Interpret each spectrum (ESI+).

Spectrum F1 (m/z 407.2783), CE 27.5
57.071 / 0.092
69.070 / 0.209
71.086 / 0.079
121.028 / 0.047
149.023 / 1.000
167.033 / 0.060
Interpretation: Likely formula C24H38O5 ([M+H]+, ion C24H39O5+). Likely class: Benzene and substituted derivatives.
Assigned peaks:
  167.033 = C8H7O4+
  149.023 = C8H5O3+
  121.028 = C7H5O2+
  71.086 = C5H11+
  69.070 = C5H9+
  57.071 = C4H9+

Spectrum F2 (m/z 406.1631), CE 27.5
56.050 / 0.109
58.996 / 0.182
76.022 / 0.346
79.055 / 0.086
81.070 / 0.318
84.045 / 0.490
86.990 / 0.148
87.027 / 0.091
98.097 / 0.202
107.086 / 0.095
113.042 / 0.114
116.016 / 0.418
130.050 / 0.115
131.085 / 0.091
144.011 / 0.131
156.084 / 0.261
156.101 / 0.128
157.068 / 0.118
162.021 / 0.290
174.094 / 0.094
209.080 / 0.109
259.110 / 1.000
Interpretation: Likely formula C16H27N3O7S ([M+H]+, ion C16H28N3O7S+). Likely class: Carboxylic acids and derivatives.
Assigned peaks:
  259.110 = C11H19N2O3S+
  209.080 = C11H13O4+
  174.094 = C8H16NOS+
  162.021 = C5H8NO3S+
  157.068 = C8H13OS+
  156.101 = C8H14NO2+
  156.084 = C8H14NS+
  144.011 = C5H6NO2S+
  131.085 = C10H11+
  130.050 = C5H8NO3+
  116.016 = C4H6NOS+
  113.042 = C6H9S+
  107.086 = C8H11+
  98.097 = C6H12N+
  87.027 = C4H7S+
  86.990 = C3H3OS+
  84.045 = C4H6NO+
  81.070 = C6H9+
  79.055 = C6H7+
  76.022 = C2H6NS+
  58.996 = C2H3S+
  56.050 = C3H6N+
Ranked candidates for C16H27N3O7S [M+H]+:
  CCCC(CC=O)SCC(NC(=O)CCC(N)C(=O)O)C(=O)NCC(=O)O 0.30
  none of these 0.70

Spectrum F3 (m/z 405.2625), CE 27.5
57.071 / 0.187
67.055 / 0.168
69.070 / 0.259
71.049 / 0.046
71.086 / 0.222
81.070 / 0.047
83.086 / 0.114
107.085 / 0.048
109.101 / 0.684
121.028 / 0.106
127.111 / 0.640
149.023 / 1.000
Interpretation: Likely formula C24H36O5 ([M+H]+, ion C24H37O5+). Likely class: Benzene and substituted derivatives.
Assigned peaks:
  149.023 = C8H5O3+
  127.111 = C8H15O+
  121.028 = C7H5O2+
  109.101 = C8H13+
  107.085 = C8H11+
  83.086 = C6H11+
  81.070 = C6H9+
  71.086 = C5H11+
  71.049 = C4H7O+
  69.070 = C5H9+
  67.055 = C5H7+
  57.071 = C4H9+

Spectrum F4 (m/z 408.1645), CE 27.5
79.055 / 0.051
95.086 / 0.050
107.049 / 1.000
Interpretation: Likely formula C20H22O8 ([M+NH4]+, ion C20H26NO8+).
Assigned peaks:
  107.049 = C7H7O+
  95.086 = C7H11+
  79.055 = C6H7+
Ranked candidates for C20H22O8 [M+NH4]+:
  O=C(OCc1ccccc1OC1OC(CO)C(O)C(O)C1O)c1ccccc1 0.48
  populin, O=C(OCC1OC(Oc2ccccc2CO)C(O)C(O)C1O)c1ccccc1 0.04
  none of these 0.48

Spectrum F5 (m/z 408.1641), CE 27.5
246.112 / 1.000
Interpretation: Likely formula C20H25NO8 ([M+H]+, ion C20H26NO8+).
Assigned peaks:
  246.112 = C14H16NO3+

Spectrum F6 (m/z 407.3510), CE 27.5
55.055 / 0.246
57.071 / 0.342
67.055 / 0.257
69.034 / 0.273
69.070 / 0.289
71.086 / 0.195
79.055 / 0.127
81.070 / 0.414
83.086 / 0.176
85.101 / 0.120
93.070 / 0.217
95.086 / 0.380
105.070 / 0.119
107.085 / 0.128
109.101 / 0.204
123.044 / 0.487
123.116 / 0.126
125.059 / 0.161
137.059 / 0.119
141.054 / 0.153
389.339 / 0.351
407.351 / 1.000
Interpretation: Ion formula C26H47O3+; adduct and structure open.
Assigned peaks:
  407.351 = precursor
  141.054 = C7H9O3+
  137.059 = C8H9O2+
  125.059 = C7H9O2+
  123.116 = C9H15+
  123.044 = C7H7O2+
  109.101 = C8H13+
  107.085 = C8H11+
  105.070 = C8H9+
  95.086 = C7H11+
  93.070 = C7H9+
  85.101 = C6H13+
  83.086 = C6H11+
  81.070 = C6H9+
  79.055 = C6H7+
  71.086 = C5H11+
  69.070 = C5H9+
  69.034 = C4H5O+
  67.055 = C5H7+
  57.071 = C4H9+
  55.055 = C4H7+

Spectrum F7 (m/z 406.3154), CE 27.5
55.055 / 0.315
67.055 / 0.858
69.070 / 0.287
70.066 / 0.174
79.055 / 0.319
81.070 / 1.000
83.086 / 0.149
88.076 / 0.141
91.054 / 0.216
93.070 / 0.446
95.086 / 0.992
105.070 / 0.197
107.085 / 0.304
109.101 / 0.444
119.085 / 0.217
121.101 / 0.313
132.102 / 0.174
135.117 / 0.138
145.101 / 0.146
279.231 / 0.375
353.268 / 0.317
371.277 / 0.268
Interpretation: Likely formula C21H40O6 ([M+NH4]+, ion C21H44NO6+). Likely class: Fatty Acyls.
Assigned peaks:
  353.268 = C21H37O4+ (2 H2O + NH3 lost)
  279.231 = C18H31O2+
  145.101 = C11H13+
  135.117 = C10H15+
  121.101 = C9H13+
  119.085 = C9H11+
  109.101 = C8H13+
  107.085 = C8H11+
  105.070 = C8H9+
  95.086 = C7H11+
  93.070 = C7H9+
  91.054 = C7H7+
  83.086 = C6H11+
  81.070 = C6H9+
  79.055 = C6H7+
  69.070 = C5H9+
  67.055 = C5H7+
  55.055 = C4H7+

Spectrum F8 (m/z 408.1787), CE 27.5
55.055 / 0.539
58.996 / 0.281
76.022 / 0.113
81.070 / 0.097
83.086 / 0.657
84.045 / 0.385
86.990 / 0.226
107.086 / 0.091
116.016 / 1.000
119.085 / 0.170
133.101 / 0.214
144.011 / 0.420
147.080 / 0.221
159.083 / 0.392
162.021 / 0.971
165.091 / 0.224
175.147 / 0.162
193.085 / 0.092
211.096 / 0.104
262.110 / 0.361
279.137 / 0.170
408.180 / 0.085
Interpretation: Likely formula C16H29N3O7S ([M+H]+, ion C16H30N3O7S+). Likely class: Carboxylic acids and derivatives.
Assigned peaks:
  408.180 = precursor
  279.137 = C11H23N2O4S+
  262.110 = C11H20NO4S+
  211.096 = C11H15O4+
  193.085 = C11H13O3+
  175.147 = C13H19+
  165.091 = C10H13O2+
  162.021 = C5H8NO3S+
  159.083 = C8H15OS+
  147.080 = C10H11O+
  144.011 = C5H6NO2S+
  133.101 = C10H13+
  119.085 = C9H11+
  116.016 = C4H6NOS+
  107.086 = C8H11+
  86.990 = C3H3OS+
  84.045 = C4H6NO+
  83.086 = C6H11+
  81.070 = C6H9+
  76.022 = C2H6NS+
  58.996 = C2H3S+
  55.055 = C4H7+

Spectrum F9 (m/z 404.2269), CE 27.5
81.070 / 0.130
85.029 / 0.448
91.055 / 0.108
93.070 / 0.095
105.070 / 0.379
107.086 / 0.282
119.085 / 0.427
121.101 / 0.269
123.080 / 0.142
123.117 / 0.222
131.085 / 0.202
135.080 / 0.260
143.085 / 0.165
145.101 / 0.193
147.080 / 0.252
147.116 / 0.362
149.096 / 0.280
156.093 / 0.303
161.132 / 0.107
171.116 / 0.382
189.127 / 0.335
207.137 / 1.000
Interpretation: Likely formula C19H30O8 ([M+NH4]+, ion C19H34NO8+).
Assigned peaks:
  207.137 = C13H19O2+
  189.127 = C13H17O+
  171.116 = C13H15+
  161.132 = C12H17+
  156.093 = C12H12+•
  149.096 = C10H13O+
  147.116 = C11H15+
  147.080 = C10H11O+
  145.101 = C11H13+
  143.085 = C11H11+
  135.080 = C9H11O+
  131.085 = C10H11+
  123.117 = C9H15+
  123.080 = C8H11O+
  121.101 = C9H13+
  119.085 = C9H11+
  107.086 = C8H11+
  105.070 = C8H9+
  93.070 = C7H9+
  91.055 = C7H7+
  85.029 = C4H5O2+
  81.070 = C6H9+

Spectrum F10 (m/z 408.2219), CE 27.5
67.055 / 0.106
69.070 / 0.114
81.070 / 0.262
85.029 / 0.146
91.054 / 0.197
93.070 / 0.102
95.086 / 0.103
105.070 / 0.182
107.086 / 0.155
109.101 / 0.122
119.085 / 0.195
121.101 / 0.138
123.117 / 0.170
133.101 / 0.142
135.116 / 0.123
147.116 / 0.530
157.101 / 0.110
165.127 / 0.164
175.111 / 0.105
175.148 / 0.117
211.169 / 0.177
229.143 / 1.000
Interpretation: Likely formula C18H30O9 ([M+NH4]+, ion C18H34NO9+).
Assigned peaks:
  229.143 = C12H21O4+
  211.169 = C13H23O2+
  175.148 = C13H19+
  175.111 = C12H15O+
  165.127 = C11H17O+
  157.101 = C12H13+
  147.116 = C11H15+
  135.116 = C10H15+
  133.101 = C10H13+
  123.117 = C9H15+
  121.101 = C9H13+
  119.085 = C9H11+
  109.101 = C8H13+
  107.086 = C8H11+
  105.070 = C8H9+
  95.086 = C7H11+
  93.070 = C7H9+
  91.054 = C7H7+
  85.029 = C4H5O2+
  81.070 = C6H9+
  69.070 = C5H9+
  67.055 = C5H7+

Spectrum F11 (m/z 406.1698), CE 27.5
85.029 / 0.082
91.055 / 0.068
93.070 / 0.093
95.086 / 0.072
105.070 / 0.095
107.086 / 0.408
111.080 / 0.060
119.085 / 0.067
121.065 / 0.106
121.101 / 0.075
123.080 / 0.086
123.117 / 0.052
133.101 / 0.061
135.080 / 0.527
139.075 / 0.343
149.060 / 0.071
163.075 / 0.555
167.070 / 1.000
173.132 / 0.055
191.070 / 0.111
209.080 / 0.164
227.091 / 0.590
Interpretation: Likely formula C17H24O10 ([M+NH4]+, ion C17H28NO10+).
Assigned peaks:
  227.091 = C11H15O5+
  209.080 = C11H13O4+
  191.070 = C11H11O3+
  173.132 = C13H17+
  167.070 = C9H11O3+
  163.075 = C10H11O2+
  149.060 = C9H9O2+
  139.075 = C8H11O2+
  135.080 = C9H11O+
  133.101 = C10H13+
  123.117 = C9H15+
  123.080 = C8H11O+
  121.101 = C9H13+
  121.065 = C8H9O+
  119.085 = C9H11+
  111.080 = C7H11O+
  107.086 = C8H11+
  105.070 = C8H9+
  95.086 = C7H11+
  93.070 = C7H9+
  91.055 = C7H7+
  85.029 = C4H5O2+

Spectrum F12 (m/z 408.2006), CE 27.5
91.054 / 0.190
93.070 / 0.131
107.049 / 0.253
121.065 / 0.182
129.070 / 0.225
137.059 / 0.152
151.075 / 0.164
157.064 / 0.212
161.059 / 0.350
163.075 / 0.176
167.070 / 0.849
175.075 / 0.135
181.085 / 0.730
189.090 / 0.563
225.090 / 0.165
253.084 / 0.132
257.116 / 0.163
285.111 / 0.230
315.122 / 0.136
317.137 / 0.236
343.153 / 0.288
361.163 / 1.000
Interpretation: Likely formula C21H26O7 ([M+NH4]+, ion C21H30NO7+).
Assigned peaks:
  361.163 = C20H25O6+ (CH5NO lost)
  343.153 = C20H23O5+ (CH7NO2 lost)
  317.137 = C18H21O5+ (C3H9NO2 lost)
  315.122 = C18H19O5+ (C3H11NO2 lost)
  189.090 = C12H13O2+
  181.085 = C10H13O3+
  175.075 = C11H11O2+
  167.070 = C9H11O3+
  163.075 = C10H11O2+
  161.059 = C10H9O2+
  157.064 = C11H9O+
  151.075 = C9H11O2+
  137.059 = C8H9O2+
  129.070 = C10H9+
  121.065 = C8H9O+
  107.049 = C7H7O+
  93.070 = C7H9+
  91.054 = C7H7+

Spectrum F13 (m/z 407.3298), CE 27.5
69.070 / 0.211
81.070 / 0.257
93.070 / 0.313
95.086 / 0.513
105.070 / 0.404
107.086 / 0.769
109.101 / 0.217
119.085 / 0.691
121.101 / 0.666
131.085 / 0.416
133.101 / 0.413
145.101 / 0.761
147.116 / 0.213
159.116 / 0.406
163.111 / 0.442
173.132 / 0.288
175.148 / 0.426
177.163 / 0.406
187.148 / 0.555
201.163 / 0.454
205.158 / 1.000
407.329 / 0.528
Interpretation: Ion formula C29H43O+; adduct and structure open.
Assigned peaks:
  407.329 = precursor
  205.158 = C14H21O+
  201.163 = C15H21+
  187.148 = C14H19+
  177.163 = C13H21+
  175.148 = C13H19+
  173.132 = C13H17+
  163.111 = C11H15O+
  159.116 = C12H15+
  147.116 = C11H15+
  145.101 = C11H13+
  133.101 = C10H13+
  131.085 = C10H11+
  121.101 = C9H13+
  119.085 = C9H11+
  109.101 = C8H13+
  107.086 = C8H11+
  105.070 = C8H9+
  95.086 = C7H11+
  93.070 = C7H9+
  81.070 = C6H9+
  69.070 = C5H9+

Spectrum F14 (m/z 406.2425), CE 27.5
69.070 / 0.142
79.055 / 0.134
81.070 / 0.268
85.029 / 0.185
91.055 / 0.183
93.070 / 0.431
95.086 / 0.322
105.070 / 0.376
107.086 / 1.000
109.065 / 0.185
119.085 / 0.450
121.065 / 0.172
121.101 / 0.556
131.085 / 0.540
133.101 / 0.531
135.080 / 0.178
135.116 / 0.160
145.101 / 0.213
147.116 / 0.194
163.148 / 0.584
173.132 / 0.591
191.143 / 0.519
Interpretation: Likely formula C19H32O8 ([M+NH4]+, ion C19H36NO8+). Likely class: Prenol lipids.
Assigned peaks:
  191.143 = C13H19O+
  173.132 = C13H17+
  163.148 = C12H19+
  147.116 = C11H15+
  145.101 = C11H13+
  135.116 = C10H15+
  135.080 = C9H11O+
  133.101 = C10H13+
  131.085 = C10H11+
  121.101 = C9H13+
  121.065 = C8H9O+
  119.085 = C9H11+
  109.065 = C7H9O+
  107.086 = C8H11+
  105.070 = C8H9+
  95.086 = C7H11+
  93.070 = C7H9+
  91.055 = C7H7+
  85.029 = C4H5O2+
  81.070 = C6H9+
  79.055 = C6H7+
  69.070 = C5H9+

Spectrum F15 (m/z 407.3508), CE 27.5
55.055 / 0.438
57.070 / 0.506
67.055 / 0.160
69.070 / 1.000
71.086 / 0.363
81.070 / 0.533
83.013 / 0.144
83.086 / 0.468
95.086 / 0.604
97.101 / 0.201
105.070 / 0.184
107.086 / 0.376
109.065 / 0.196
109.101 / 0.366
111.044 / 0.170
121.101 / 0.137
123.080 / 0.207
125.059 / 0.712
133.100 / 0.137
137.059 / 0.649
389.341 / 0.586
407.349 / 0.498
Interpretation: Ion formula C26H47O3+; adduct and structure open.
Assigned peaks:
  407.349 = precursor
  389.341 = C26H45O2+ (H2O lost)
  137.059 = C8H9O2+
  133.100 = C10H13+
  125.059 = C7H9O2+
  123.080 = C8H11O+
  121.101 = C9H13+
  111.044 = C6H7O2+
  109.101 = C8H13+
  109.065 = C7H9O+
  107.086 = C8H11+
  105.070 = C8H9+
  97.101 = C7H13+
  95.086 = C7H11+
  83.086 = C6H11+
  83.013 = C4H3O2+
  81.070 = C6H9+
  71.086 = C5H11+
  69.070 = C5H9+
  67.055 = C5H7+
  57.070 = C4H9+
  55.055 = C4H7+

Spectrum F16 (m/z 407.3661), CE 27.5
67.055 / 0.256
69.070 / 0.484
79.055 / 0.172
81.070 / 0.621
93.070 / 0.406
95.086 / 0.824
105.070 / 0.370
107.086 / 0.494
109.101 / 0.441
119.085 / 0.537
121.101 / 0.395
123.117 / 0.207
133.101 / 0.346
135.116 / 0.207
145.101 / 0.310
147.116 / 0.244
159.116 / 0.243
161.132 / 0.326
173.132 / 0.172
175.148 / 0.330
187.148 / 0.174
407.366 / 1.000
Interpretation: Ion formula C30H47+; adduct and structure open.
Assigned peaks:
  407.366 = precursor
  187.148 = C14H19+
  175.148 = C13H19+
  173.132 = C13H17+
  161.132 = C12H17+
  159.116 = C12H15+
  147.116 = C11H15+
  145.101 = C11H13+
  135.116 = C10H15+
  133.101 = C10H13+
  123.117 = C9H15+
  121.101 = C9H13+
  119.085 = C9H11+
  109.101 = C8H13+
  107.086 = C8H11+
  105.070 = C8H9+
  95.086 = C7H11+
  93.070 = C7H9+
  81.070 = C6H9+
  79.055 = C6H7+
  69.070 = C5H9+
  67.055 = C5H7+

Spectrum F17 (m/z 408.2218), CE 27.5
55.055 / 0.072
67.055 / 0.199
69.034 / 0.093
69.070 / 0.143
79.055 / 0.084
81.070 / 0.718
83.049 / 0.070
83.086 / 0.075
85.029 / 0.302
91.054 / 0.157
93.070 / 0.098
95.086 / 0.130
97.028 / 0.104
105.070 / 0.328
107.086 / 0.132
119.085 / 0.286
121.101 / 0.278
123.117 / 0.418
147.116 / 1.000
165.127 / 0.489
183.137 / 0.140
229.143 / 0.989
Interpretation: Likely formula C18H30O9 ([M+NH4]+, ion C18H34NO9+).
Assigned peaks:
  229.143 = C12H21O4+
  183.137 = C11H19O2+
  165.127 = C11H17O+
  147.116 = C11H15+
  123.117 = C9H15+
  121.101 = C9H13+
  119.085 = C9H11+
  107.086 = C8H11+
  105.070 = C8H9+
  97.028 = C5H5O2+
  95.086 = C7H11+
  93.070 = C7H9+
  91.054 = C7H7+
  85.029 = C4H5O2+
  83.086 = C6H11+
  83.049 = C5H7O+
  81.070 = C6H9+
  79.055 = C6H7+
  69.070 = C5H9+
  69.034 = C4H5O+
  67.055 = C5H7+
  55.055 = C4H7+

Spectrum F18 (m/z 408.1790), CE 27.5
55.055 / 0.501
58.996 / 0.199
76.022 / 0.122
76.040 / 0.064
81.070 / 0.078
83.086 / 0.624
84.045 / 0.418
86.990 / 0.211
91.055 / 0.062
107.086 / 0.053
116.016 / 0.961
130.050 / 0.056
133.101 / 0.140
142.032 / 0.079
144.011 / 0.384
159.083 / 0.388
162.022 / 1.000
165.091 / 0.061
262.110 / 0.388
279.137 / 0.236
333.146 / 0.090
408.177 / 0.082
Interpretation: Likely formula C16H29N3O7S ([M+H]+, ion C16H30N3O7S+). Likely class: Carboxylic acids and derivatives.
Assigned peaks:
  408.177 = precursor
  279.137 = C11H23N2O4S+
  262.110 = C11H20NO4S+
  165.091 = C10H13O2+
  162.022 = C5H8NO3S+
  159.083 = C8H15OS+
  144.011 = C5H6NO2S+
  142.032 = C6H8NOS+
  133.101 = C10H13+
  130.050 = C5H8NO3+
  116.016 = C4H6NOS+
  107.086 = C8H11+
  91.055 = C7H7+
  86.990 = C3H3OS+
  84.045 = C4H6NO+
  83.086 = C6H11+
  81.070 = C6H9+
  76.040 = C2H6NO2+
  76.022 = C2H6NS+
  58.996 = C2H3S+
  55.055 = C4H7+

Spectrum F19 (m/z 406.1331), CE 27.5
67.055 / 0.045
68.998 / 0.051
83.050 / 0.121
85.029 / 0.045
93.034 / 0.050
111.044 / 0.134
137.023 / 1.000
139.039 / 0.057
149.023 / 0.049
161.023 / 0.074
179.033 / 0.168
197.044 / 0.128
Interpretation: Best ion formula, uncertain: C16H24NO11+.
Assigned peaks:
  197.044 = C9H9O5+
  179.033 = C9H7O4+
  161.023 = C9H5O3+
  149.023 = C8H5O3+
  139.039 = C7H7O3+
  137.023 = C7H5O3+
  111.044 = C6H7O2+
  93.034 = C6H5O+
  85.029 = C4H5O2+
  83.050 = C5H7O+
  68.998 = C3HO2+
  67.055 = C5H7+

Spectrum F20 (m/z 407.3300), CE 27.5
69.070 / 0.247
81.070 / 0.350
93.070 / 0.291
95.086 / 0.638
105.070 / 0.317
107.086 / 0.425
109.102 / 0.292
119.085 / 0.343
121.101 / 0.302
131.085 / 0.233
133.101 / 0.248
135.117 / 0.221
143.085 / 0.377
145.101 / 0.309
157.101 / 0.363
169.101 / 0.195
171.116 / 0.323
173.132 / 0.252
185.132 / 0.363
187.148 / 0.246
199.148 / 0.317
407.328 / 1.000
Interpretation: Ion formula C29H43O+; adduct and structure open.
Assigned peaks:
  407.328 = precursor
  199.148 = C15H19+
  187.148 = C14H19+
  185.132 = C14H17+
  173.132 = C13H17+
  171.116 = C13H15+
  169.101 = C13H13+
  157.101 = C12H13+
  145.101 = C11H13+
  143.085 = C11H11+
  135.117 = C10H15+
  133.101 = C10H13+
  131.085 = C10H11+
  121.101 = C9H13+
  119.085 = C9H11+
  109.102 = C8H13+
  107.086 = C8H11+
  105.070 = C8H9+
  95.086 = C7H11+
  93.070 = C7H9+
  81.070 = C6H9+
  69.070 = C5H9+

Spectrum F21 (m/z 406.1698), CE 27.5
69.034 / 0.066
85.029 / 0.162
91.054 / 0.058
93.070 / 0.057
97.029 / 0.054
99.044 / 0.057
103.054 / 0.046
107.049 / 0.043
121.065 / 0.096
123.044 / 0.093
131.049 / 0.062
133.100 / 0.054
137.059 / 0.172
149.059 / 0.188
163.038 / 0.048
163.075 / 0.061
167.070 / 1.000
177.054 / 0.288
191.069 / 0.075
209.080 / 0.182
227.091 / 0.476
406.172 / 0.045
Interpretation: Likely formula C17H24O10 ([M+NH4]+, ion C17H28NO10+). Likely class: Organooxygen compounds.
Assigned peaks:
  406.172 = precursor
  227.091 = C11H15O5+
  209.080 = C11H13O4+
  191.069 = C11H11O3+
  177.054 = C10H9O3+
  167.070 = C9H11O3+
  163.075 = C10H11O2+
  163.038 = C9H7O3+
  149.059 = C9H9O2+
  137.059 = C8H9O2+
  133.100 = C10H13+
  131.049 = C9H7O+
  123.044 = C7H7O2+
  121.065 = C8H9O+
  107.049 = C7H7O+
  103.054 = C8H7+
  99.044 = C5H7O2+
  97.029 = C5H5O2+
  93.070 = C7H9+
  91.054 = C7H7+
  85.029 = C4H5O2+
  69.034 = C4H5O+
Ranked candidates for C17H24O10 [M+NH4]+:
  COc1cc(CCC(=O)O)cc(OC)c1OC1OC(CO)C(O)C(O)C1O (in silico) 0.16
  COc1cc(CCC(=O)OC2OC(CO)C(O)C(O)C2O)cc(OC)c1O (in silico) 0.03
  none of these 0.81

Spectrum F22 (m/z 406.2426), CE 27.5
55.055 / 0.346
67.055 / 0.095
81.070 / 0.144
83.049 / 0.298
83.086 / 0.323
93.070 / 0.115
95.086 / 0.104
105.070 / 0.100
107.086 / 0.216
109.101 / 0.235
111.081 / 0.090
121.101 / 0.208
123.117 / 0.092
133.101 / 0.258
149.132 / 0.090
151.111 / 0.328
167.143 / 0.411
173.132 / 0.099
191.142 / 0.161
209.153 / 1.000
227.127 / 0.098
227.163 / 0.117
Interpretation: Likely formula C19H32O8 ([M+NH4]+, ion C19H36NO8+).
Assigned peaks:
  227.127 = C12H19O4+
  209.153 = C13H21O2+
  191.142 = C13H19O+
  173.132 = C13H17+
  167.143 = C11H19O+
  151.111 = C10H15O+
  149.132 = C11H17+
  133.101 = C10H13+
  123.117 = C9H15+
  121.101 = C9H13+
  111.081 = C7H11O+
  109.101 = C8H13+
  107.086 = C8H11+
  105.070 = C8H9+
  95.086 = C7H11+
  93.070 = C7H9+
  83.086 = C6H11+
  83.049 = C5H7O+
  81.070 = C6H9+
  67.055 = C5H7+
  55.055 = C4H7+

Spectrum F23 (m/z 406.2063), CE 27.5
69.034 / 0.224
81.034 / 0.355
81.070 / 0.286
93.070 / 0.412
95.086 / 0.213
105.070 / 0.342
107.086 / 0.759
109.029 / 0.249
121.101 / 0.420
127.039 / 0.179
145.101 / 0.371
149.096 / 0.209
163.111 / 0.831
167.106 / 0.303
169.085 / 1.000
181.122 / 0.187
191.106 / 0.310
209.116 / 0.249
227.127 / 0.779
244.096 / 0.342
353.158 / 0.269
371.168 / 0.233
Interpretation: Likely formula C18H28O9 ([M+NH4]+, ion C18H32NO9+).
Assigned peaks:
  353.158 = C18H25O7+ (2 H2O + NH3 lost)
  227.127 = C12H19O4+
  209.116 = C12H17O3+
  191.106 = C12H15O2+
  181.122 = C11H17O2+
  169.085 = C9H13O3+
  167.106 = C10H15O2+
  163.111 = C11H15O+
  149.096 = C10H13O+
  145.101 = C11H13+
  127.039 = C6H7O3+
  121.101 = C9H13+
  109.029 = C6H5O2+
  107.086 = C8H11+
  105.070 = C8H9+
  95.086 = C7H11+
  93.070 = C7H9+
  81.070 = C6H9+
  81.034 = C5H5O+
  69.034 = C4H5O+

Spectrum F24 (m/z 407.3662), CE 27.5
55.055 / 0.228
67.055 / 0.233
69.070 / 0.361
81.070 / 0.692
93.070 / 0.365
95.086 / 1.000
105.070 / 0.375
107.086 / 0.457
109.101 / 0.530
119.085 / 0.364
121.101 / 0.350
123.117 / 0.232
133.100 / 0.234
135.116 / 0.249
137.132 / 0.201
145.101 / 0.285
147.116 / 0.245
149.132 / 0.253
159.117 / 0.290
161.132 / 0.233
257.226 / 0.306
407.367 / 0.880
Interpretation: Ion formula C30H47+; adduct and structure open.
Assigned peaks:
  407.367 = precursor
  257.226 = C19H29+
  161.132 = C12H17+
  159.117 = C12H15+
  149.132 = C11H17+
  147.116 = C11H15+
  145.101 = C11H13+
  137.132 = C10H17+
  135.116 = C10H15+
  133.100 = C10H13+
  123.117 = C9H15+
  121.101 = C9H13+
  119.085 = C9H11+
  109.101 = C8H13+
  107.086 = C8H11+
  105.070 = C8H9+
  95.086 = C7H11+
  93.070 = C7H9+
  81.070 = C6H9+
  69.070 = C5H9+
  67.055 = C5H7+
  55.055 = C4H7+

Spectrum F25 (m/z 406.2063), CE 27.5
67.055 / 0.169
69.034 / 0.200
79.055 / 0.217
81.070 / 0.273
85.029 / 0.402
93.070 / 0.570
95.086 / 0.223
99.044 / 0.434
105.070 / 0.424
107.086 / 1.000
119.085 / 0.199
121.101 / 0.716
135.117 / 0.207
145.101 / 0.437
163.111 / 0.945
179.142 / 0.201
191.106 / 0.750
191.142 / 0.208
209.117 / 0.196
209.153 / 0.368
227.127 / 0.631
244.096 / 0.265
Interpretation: Likely formula C18H28O9 ([M+NH4]+, ion C18H32NO9+).
Assigned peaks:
  227.127 = C12H19O4+
  209.153 = C13H21O2+
  209.117 = C12H17O3+
  191.142 = C13H19O+
  191.106 = C12H15O2+
  179.142 = C12H19O+
  163.111 = C11H15O+
  145.101 = C11H13+
  135.117 = C10H15+
  121.101 = C9H13+
  119.085 = C9H11+
  107.086 = C8H11+
  105.070 = C8H9+
  99.044 = C5H7O2+
  95.086 = C7H11+
  93.070 = C7H9+
  85.029 = C4H5O2+
  81.070 = C6H9+
  79.055 = C6H7+
  69.034 = C4H5O+
  67.055 = C5H7+
Ranked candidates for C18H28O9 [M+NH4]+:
  12:4+3O fatty acyl hexoside, O=C(O)CC1CCC(=O)C1CC=CCCOC1OC(CO)C(O)C(O)C1O 0.06
  CC=CC(CC1C(=O)CCC1CC(=O)O)OC1OC(CO)C(O)C(O)C1O 0.05
  none of these 0.89

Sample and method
Study organism: Nerium oleander
Mass spectrometer: Q Exactive
Title: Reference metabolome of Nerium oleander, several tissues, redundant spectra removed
